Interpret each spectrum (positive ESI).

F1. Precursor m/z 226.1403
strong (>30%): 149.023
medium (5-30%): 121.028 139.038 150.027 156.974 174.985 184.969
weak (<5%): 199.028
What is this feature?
Unknown. Retention time: 125 s.

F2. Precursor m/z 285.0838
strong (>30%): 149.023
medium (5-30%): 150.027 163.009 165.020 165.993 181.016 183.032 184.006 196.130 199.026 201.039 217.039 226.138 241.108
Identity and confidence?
Likely formula C13H14N2O4 ([M+Na]+, ion C13H14N2NaO4+). Another ion of the same compound would help confirm this. (p = 0.91). Retention time: 136 s.
Assigned peaks: 149.023 C8H5O3+

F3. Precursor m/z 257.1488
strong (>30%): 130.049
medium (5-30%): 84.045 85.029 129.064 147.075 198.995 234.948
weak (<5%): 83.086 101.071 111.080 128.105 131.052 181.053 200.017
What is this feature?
Likely formula C12H20N2O4 ([M+H]+, ion C12H21N2O4+). Likely class: Carboxylic acids and derivatives. (p = 0.97). Retention time: 175 s.
Candidates for C12H20N2O4 [M+H]+, with the chance of each: N(2)-[(2E)-3-methylhex-2-enoyl]-glutamine, CCCC(C)=CC(=O)NC(CCC(N)=O)C(=O)O 0.15; 5-amino-2-(hept-2-enoylamino)-5-oxopentanoic acid, CCCCC=CC(=O)NC(CCC(N)=O)C(=O)O (in silico) 0.14; none of these 0.71
Assigned peaks: 83.086 C6H11+; 84.045 C4H6NO+; 85.029 C4H5O2+; 101.071 C4H9N2O+; 111.080 C7H11O+; 130.049 C5H8NO3+; 147.075 C5H11N2O3+

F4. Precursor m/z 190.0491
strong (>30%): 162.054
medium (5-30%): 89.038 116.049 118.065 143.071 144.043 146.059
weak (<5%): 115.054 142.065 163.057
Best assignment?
Formula C10H7NO3, ion [M+H]+. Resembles Kynurenic acid (O=C(O)c1cc(=O)c2ccccc2[nH]1) but not peak for peak; possibly an isomer. Alternative with the same formula: 1-oxo-1,2-dihydroisoquinoline-3-carboxylic acid (O=C(O)c1cc2ccccc2c(=O)[nH]1). Compound class: Organoheterocyclic compounds / Quinolines and derivatives. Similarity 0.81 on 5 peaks. Retention time: 68 s.
Assigned peaks: 89.038 C7H5+; 116.049 C8H6N+ (C2H2O3 lost); 144.043 C9H6NO+ (CH2O2 lost); 162.054 C9H8NO2+ (CO lost)

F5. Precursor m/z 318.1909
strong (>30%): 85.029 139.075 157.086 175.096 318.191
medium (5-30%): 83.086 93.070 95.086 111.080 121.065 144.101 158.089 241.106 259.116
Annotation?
Fragments are those of a acylcarnitine. Mass fits CAR 8:1;O2, C15H27NO6, as [M+H]+. Retention time: 148 s.
Assigned peaks: 83.086 C6H11+; 85.029 C4H5O2+; 93.070 C7H9+; 95.086 C7H11+; 111.080 C7H11O+; 121.065 C8H9O+; 139.075 C8H11O2+; 144.101 C7H14NO2+; 157.086 C8H13O3+; 175.096 C8H15O4+; 241.106 C12H17O5+ (C3H11NO lost); 259.116 C12H19O6+ (C3H9N lost); 318.191 C15H28NO6+ (precursor)

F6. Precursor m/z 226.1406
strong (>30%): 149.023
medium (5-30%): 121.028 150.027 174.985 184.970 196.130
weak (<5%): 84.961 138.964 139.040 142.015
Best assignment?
Unknown. Retention time: 127 s.

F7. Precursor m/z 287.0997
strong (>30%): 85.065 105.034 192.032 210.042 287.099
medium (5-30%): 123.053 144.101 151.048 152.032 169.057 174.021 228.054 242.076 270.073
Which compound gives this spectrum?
Phenylacetylglutamine, NC(=O)CCC(NC(=O)Cc1ccccc1)C(=O)O; C13H16N2O4, [M+Na]+. No standard was run. Likely class: Carboxylic acids and derivatives. (p = 0.91). Retention time: 92 s.
Candidates for C13H16N2O4 [M+Na]+, with the chance of each: Phenylacetylglutamine, NC(=O)CCC(NC(=O)Cc1ccccc1)C(=O)O 0.91; none of these 0.09
Assigned peaks: 85.065 C5H9O+; 105.034 C7H5O+; 123.053 C4H8N2NaO+; 144.101 C7H14NO2+; 151.048 C5H8N2NaO2+; 152.032 C5H7NNaO3+; 169.057 C5H10N2NaO3+; 270.073 C13H13NNaO4+ (NH3 lost); 287.099 C13H16N2NaO4+ (precursor)

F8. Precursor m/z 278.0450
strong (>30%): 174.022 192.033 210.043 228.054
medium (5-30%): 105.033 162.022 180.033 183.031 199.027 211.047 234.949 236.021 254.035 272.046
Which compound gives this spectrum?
Unknown. Retention time: 101 s.

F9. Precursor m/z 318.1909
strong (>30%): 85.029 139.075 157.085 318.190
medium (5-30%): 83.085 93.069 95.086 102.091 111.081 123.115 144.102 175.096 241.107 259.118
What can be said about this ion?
Lipid: CAR 8:1;O2 (C15H27NO6, [M+H]+). Retention time: 146 s.
Assigned peaks: 83.085 C6H11+; 85.029 C4H5O2+; 93.069 C7H9+; 95.086 C7H11+; 102.091 C5H12NO+; 111.081 C7H11O+; 123.115 C9H15+; 139.075 C8H11O2+; 144.102 C7H14NO2+; 157.085 C8H13O3+; 175.096 C8H15O4+; 241.107 C12H17O5+ (C3H11NO lost); 259.118 C12H19O6+ (C3H9N lost); 318.190 C15H28NO6+ (precursor)

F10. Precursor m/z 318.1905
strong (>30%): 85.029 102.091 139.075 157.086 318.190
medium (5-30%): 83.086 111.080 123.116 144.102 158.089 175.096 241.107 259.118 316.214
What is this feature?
CAR 8:1;O2, C15H27NO6, [M+H]+; acylcarnitine by its class-specific fragments. Only the carbons, unsaturation and extra oxygens of the chain are known. Retention time: 145 s.
Assigned peaks: 83.086 C6H11+; 85.029 C4H5O2+; 102.091 C5H12NO+; 111.080 C7H11O+; 123.116 C9H15+; 139.075 C8H11O2+; 144.102 C7H14NO2+; 157.086 C8H13O3+; 175.096 C8H15O4+; 241.107 C12H17O5+ (C3H11NO lost); 259.118 C12H19O6+ (C3H9N lost); 318.190 C15H28NO6+ (precursor)

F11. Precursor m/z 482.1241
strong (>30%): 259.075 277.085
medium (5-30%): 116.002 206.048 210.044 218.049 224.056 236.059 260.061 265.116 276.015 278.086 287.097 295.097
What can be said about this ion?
No annotation. Retention time: 95 s.

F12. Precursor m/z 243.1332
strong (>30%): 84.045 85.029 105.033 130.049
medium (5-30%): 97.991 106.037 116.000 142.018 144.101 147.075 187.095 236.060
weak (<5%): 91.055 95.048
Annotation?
Likely formula C11H18N2O4 ([M+H]+, ion C11H19N2O4+). Likely class: Carboxylic acids and derivatives. (p = 0.97). Retention time: 94 s.
Assigned peaks: 84.045 C4H6NO+; 85.029 C4H5O2+; 91.055 C7H7+; 95.048 C6H7O+; 105.033 C7H5O+; 130.049 C5H8NO3+; 144.101 C7H14NO2+ (C4H5NO2 lost); 147.075 C5H11N2O3+ (C6H8O lost); 187.095 C9H15O4+ (C2H4N2 lost)

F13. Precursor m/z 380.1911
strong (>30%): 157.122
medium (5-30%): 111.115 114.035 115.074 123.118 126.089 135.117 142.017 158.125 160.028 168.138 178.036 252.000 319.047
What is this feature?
No annotation. Retention time: 152 s.

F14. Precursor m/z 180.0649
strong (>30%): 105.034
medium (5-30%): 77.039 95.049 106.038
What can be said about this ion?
Ion formula C9H10NO3+; adduct and structure open. Likely class: Benzene and substituted derivatives. (p = 1.00). Retention time: 76 s.
Assigned peaks: 77.039 C6H5+; 95.049 C6H7O+ (C3H3NO2 lost); 105.034 C7H5O+ (C2H5NO2 lost)

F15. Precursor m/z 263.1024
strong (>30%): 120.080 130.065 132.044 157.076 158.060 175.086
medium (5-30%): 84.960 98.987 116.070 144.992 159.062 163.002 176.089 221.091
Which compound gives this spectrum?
Likely formula C13H14N2O4 ([M+H]+, ion C13H15N2O4+). (p = 0.99). Retention time: 141 s.
Candidates for C13H14N2O4 [M+H]+, with the chance of each: 2-acetamido-3-(2-oxo-1,3-dihydroindol-3-yl)propanoic acid, CC(=O)NC(CC1C(=O)Nc2ccccc21)C(=O)O 0.30; CC(=O)N1C(C(=O)O)CC2(O)c3ccccc3NC12 0.15; none of these 0.55
Assigned peaks: 116.070 C5H10NO2+; 120.080 C8H10N+; 130.065 C9H8N+; 132.044 C8H6NO+; 157.076 C10H9N2+; 158.060 C10H8NO+; 175.086 C10H11N2O+ (C3H4O3 lost); 221.091 C11H13N2O3+ (C2H2O lost)

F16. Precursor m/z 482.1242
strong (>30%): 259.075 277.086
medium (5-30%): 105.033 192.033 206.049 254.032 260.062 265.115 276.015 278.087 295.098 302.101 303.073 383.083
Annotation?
No confident match or formula. Retention time: 91 s.

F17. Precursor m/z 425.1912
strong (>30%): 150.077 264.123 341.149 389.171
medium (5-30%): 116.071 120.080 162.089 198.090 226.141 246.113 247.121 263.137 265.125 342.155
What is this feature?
Likely formula C20H28N2O8 ([M+H]+, ion C20H29N2O8+). Likely class: Carboxylic acids and derivatives. (p = 0.95). Retention time: 162 s.
Candidates for C20H28N2O8 [M+H]+, with the chance of each: O=C(CNC(Cc1ccccc1)C(=O)N1CCCC1C(=O)O)C(O)C(O)C(O)CO (in silico) 0.19; O=C(O)C1CCCN1C(=O)C(Cc1ccccc1)NCC1(O)OC(CO)C(O)C1O (in silico) 0.04; none of these 0.77
Assigned peaks: 116.071 C5H10NO2+; 120.080 C8H10N+; 150.077 C5H12NO4+; 198.090 C13H12NO+; 246.113 C14H16NO3+; 247.121 C17H15N2+; 263.137 C14H19N2O3+; 264.123 C14H18NO4+; 341.149 C19H21N2O4+ (CH8O4 lost); 389.171 C20H25N2O6+ (2 H2O lost)

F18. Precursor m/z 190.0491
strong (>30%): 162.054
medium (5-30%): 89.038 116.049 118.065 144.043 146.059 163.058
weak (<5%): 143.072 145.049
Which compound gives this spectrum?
[M+H]+ of C10H7NO3. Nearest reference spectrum Kynurenic acid, O=C(O)c1cc(=O)c2ccccc2[nH]1; the fit is partial, so an isomer is as likely. Could also be 1-oxo-1,2-dihydroisoquinoline-3-carboxylic acid (O=C(O)c1cc2ccccc2c(=O)[nH]1). Compound class: Quinolines and derivatives. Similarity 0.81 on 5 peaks. Retention time: 69 s.
Assigned peaks: 89.038 C7H5+; 116.049 C8H6N+ (C2H2O3 lost); 144.043 C9H6NO+ (CH2O2 lost); 162.054 C9H8NO2+ (CO lost)

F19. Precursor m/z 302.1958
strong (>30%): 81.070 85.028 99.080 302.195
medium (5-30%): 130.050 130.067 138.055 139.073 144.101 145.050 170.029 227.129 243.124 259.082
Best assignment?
Lipid: CAR 8:1;O (C15H27NO5, [M+H]+). Retention time: 161 s.
Assigned peaks: 81.070 C6H9+; 85.028 C4H5O2+; 99.080 C6H11O+; 130.050 C5H8NO3+; 138.055 C7H8NO2+; 144.101 C7H14NO2+; 227.129 C12H19O4+ (C3H9NO lost); 243.124 C12H19O5+ (C3H9N lost); 302.195 C15H28NO5+ (precursor)

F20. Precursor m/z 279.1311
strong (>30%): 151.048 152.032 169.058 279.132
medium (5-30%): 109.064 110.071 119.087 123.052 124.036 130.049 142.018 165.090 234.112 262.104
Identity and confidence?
Likely formula C12H20N2O4 ([M+Na]+, ion C12H20N2NaO4+). Likely class: Carboxylic acids and derivatives. (p = 0.92). Retention time: 177 s.
Candidates for C12H20N2O4 [M+Na]+, with the chance of each: 5-amino-2-(hept-2-enoylamino)-5-oxopentanoic acid, CCCCC=CC(=O)NC(CCC(N)=O)C(=O)O (in silico) 0.12; N(2)-[(2E)-3-methylhex-2-enoyl]-glutamine, CCCC(C)=CC(=O)NC(CCC(N)=O)C(=O)O 0.04; none of these 0.84
Assigned peaks: 109.064 C7H9O+; 123.052 C4H8N2NaO+; 124.036 C4H7NNaO2+; 130.049 C5H8NO3+; 151.048 C5H8N2NaO2+; 152.032 C5H7NNaO3+; 165.090 C10H13O2+; 169.058 C5H10N2NaO3+; 262.104 C12H17NNaO4+ (NH3 lost); 279.132 C12H20N2NaO4+ (precursor)

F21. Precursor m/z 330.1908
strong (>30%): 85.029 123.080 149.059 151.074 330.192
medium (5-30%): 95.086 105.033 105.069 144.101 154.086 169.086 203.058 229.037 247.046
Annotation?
CAR 9:2;O2, C16H27NO6, [M+H]+; acylcarnitine by its class-specific fragments. Retention time: 158 s.
Assigned peaks: 85.029 C4H5O2+; 95.086 C7H11+; 105.033 C7H5O+; 105.069 C8H9+; 123.080 C8H11O+; 144.101 C7H14NO2+; 149.059 C9H9O2+; 151.074 C9H11O2+; 154.086 C8H12NO2+; 169.086 C9H13O3+; 330.192 C16H28NO6+ (precursor)

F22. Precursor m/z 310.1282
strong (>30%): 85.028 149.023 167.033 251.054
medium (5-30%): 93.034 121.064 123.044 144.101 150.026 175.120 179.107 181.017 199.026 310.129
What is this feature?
Ion formula C15H20NO6+; adduct and structure open. (p = 0.94). Retention time: 151 s.
Assigned peaks: 85.028 C4H5O2+; 93.034 C6H5O+; 121.064 C8H9O+; 123.044 C7H7O2+; 144.101 C7H14NO2+; 149.023 C8H5O3+; 167.033 C8H7O4+; 179.107 C11H15O2+; 251.054 C12H11O6+ (C3H9N lost); 310.129 C15H20NO6+ (precursor)

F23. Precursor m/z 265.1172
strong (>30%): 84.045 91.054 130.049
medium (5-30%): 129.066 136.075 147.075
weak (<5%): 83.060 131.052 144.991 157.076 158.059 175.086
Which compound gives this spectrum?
Putatively Phenylacetylglutamine (C13H16N2O4, [M+H]+): N=C(O)CCC(N=C(O)Cc1ccccc1)C(=O)O. Belongs to Organic acids and derivatives > Carboxylic acids and derivatives. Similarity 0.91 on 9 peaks. Retention time: 117 s.
Assigned peaks: 83.060 C4H7N2+; 84.045 C4H6NO+; 91.054 C7H7+ benzyl/tropylium; 129.066 C5H9N2O2+; 130.049 C5H8NO3+ from *C(CCC(=N)O)C(=O)O; 136.075 C8H10NO+ from *N=C(O)Cc1ccccc1; 147.075 C5H11N2O3+

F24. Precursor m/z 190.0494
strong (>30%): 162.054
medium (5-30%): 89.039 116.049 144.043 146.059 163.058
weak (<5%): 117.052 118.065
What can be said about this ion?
C10H7NO3, [M+H]+: Kynurenic acid or an isomer (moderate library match). O=C(O)c1cc(=O)c2ccccc2[nH]1 Ambiguous: 1-oxo-1,2-dihydroisoquinoline-3-carboxylic acid (O=C(O)c1cc2ccccc2c(=O)[nH]1) fits too. (Quinolines and derivatives). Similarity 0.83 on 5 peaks. Retention time: 74 s.
Assigned peaks: 89.039 C7H5+; 116.049 C8H6N+ (C2H2O3 lost); 144.043 C9H6NO+ (CH2O2 lost); 162.054 C9H8NO2+ (CO lost)

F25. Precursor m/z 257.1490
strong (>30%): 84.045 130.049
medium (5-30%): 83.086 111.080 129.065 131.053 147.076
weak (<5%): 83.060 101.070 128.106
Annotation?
Likely formula C12H20N2O4 ([M+H]+, ion C12H21N2O4+). Likely class: Carboxylic acids and derivatives. (p = 0.73). Retention time: 176 s.
Candidates for C12H20N2O4 [M+H]+, with the chance of each: N(2)-[(2E)-3-methylhex-2-enoyl]-glutamine, CCCC(C)=CC(=O)NC(CCC(N)=O)C(=O)O 0.17; 5-amino-2-(hept-2-enoylamino)-5-oxopentanoic acid, CCCCC=CC(=O)NC(CCC(N)=O)C(=O)O (in silico) 0.06; none of these 0.77
Assigned peaks: 83.086 C6H11+; 84.045 C4H6NO+; 111.080 C7H11O+; 128.106 C7H14NO+; 129.065 C5H9N2O2+; 130.049 C5H8NO3+; 147.076 C5H11N2O3+

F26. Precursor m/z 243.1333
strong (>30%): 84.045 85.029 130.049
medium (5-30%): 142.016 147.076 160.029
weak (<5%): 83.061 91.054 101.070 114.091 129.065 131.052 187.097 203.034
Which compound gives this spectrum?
Likely formula C11H18N2O4 ([M+H]+, ion C11H19N2O4+). Likely class: Carboxylic acids and derivatives. (p = 0.97). Retention time: 115 s.
Candidates for C11H18N2O4 [M+H]+, with the chance of each: 5-amino-2-(hex-2-enoylamino)-5-oxopentanoic acid, CCCC=CC(=O)NC(CCC(N)=O)C(=O)O (in silico) 0.19; none of these 0.81
Assigned peaks: 84.045 C4H6NO+; 85.029 C4H5O2+; 91.054 C7H7+; 129.065 C5H9N2O2+; 130.049 C5H8NO3+; 147.076 C5H11N2O3+ (C6H8O lost)

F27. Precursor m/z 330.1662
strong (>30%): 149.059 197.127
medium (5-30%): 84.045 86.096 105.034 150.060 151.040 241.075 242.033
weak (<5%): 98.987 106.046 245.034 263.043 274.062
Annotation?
Unassigned. Retention time: 69 s.

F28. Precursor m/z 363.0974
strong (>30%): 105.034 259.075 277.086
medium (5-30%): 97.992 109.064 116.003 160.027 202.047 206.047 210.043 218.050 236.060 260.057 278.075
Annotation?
Unassigned. Retention time: 101 s.

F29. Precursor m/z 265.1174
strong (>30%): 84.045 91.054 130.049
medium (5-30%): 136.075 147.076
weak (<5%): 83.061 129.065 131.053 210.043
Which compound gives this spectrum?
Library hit: Phenylacetylglutamine; C13H16N2O4; [M+H]+; OC(=N)CCC(N=C(O)Cc1ccccc1)C(=O)O. Compound class: Carboxylic acids and derivatives. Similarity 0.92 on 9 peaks. Retention time: 91 s.
Assigned peaks: 83.061 C4H7N2+; 84.045 C4H6NO+; 91.054 C7H7+ benzyl/tropylium; 129.065 C5H9N2O2+; 130.049 C5H8NO3+ from *C(CCC(=N)O)C(=O)O; 136.075 C8H10NO+ from *N=C(O)Cc1ccccc1; 147.076 C5H11N2O3+

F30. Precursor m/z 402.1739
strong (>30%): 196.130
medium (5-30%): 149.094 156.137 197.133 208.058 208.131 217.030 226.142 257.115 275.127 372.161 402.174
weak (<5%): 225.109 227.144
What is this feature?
Unassigned. Retention time: 159 s.

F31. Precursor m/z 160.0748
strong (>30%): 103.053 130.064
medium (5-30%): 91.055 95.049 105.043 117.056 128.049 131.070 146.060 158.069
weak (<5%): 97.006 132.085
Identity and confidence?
Ion formula C10H10NO+; adduct and structure open. Likely class: Indoles and derivatives. (p = 1.00). Retention time: 112 s.
Assigned peaks: 91.055 C7H7+ (C3H3NO lost); 95.049 C6H7O+ (C4H3N lost); 117.056 C8H7N+•; 128.049 C9H6N+ (CH4O lost); 130.064 C9H8N+ (CH2O lost); 146.060 C9H8NO+ (CH2 lost)

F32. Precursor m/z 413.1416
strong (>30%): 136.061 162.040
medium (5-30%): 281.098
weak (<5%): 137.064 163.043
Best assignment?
Level 2: N6-Threonylcarbamoyladenosine | C15H20N6O8 | [M+H]+ | c1nc2c(NC(=O)NC(C(=O)O)C(C)O)ncnc2n1C1OC(CO)C(O)C1O. Belongs to Nucleosides, nucleotides, and analogues / Purine nucleosides. Retention time: 129 s.

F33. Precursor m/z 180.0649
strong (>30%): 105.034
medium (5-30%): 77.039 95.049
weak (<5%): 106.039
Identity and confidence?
Ion formula C9H10NO3+; adduct and structure open. Likely class: Benzene and substituted derivatives. (p = 1.00). Retention time: 77 s.
Assigned peaks: 77.039 C6H5+; 95.049 C6H7O+ (C3H3NO2 lost); 105.034 C7H5O+ (C2H5NO2 lost)

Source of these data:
Organism: Homo sapiens
Instrument: impact
Method: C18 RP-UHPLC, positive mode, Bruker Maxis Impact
Clinical group: type 1 diabetes
Material: Urine
Title: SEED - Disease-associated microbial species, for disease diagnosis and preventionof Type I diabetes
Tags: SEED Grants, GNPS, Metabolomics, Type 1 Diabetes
